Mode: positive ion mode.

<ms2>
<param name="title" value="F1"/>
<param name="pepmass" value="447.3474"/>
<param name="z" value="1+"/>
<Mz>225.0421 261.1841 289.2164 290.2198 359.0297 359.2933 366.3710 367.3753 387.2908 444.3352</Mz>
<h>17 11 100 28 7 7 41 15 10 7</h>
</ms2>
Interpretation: Ion formula C28H47O4+; adduct and structure open. Confidence 0.92. Eluted at 6.4 min.
Peak assignments: 261.1841 C17H25O2+; 289.2164 C19H29O2+; 359.2933 C24H39O2+ (C4H8O2 lost)

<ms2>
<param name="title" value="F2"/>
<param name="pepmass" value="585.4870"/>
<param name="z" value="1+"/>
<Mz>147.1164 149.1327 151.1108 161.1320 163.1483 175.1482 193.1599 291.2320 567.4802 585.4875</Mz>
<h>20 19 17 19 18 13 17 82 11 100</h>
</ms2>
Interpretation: Ion formula C38H65O4+; adduct and structure open. Class: Fatty Acyls. Confidence 0.98. Eluted at 6.4 min.

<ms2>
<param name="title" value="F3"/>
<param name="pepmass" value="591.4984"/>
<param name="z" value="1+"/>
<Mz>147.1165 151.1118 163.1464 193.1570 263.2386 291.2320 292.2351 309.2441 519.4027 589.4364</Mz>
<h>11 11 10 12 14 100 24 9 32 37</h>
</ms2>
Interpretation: Ion formula C37H67O5+; adduct and structure open. Confidence 0.97. Eluted at 6.8 min.
Peak assignments: 519.4027 C32H55O5+ (C5H12 lost)

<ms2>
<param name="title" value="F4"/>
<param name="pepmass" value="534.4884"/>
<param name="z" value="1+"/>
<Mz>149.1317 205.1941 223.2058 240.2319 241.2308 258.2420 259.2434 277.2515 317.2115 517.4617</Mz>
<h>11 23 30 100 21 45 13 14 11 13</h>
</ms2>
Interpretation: Ion formula C34H64NO3+; adduct and structure open. Confidence 0.95. Eluted at 7.0 min.
Peak assignments: 205.1941 C15H25+; 223.2058 C15H27O+; 240.2319 C15H30NO+; 258.2420 C15H32NO2+; 277.2515 C19H33O+; 517.4617 C34H61O3+ (NH3 lost)

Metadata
Acquired on: maXis
Material: synthetic acyl ester mixture with fatty acid C19:2
Method: LC-MS/MS, maXis Q-ToF, positive mode
Run type: standard
Data set: Synthetic mixtures of acyl esters
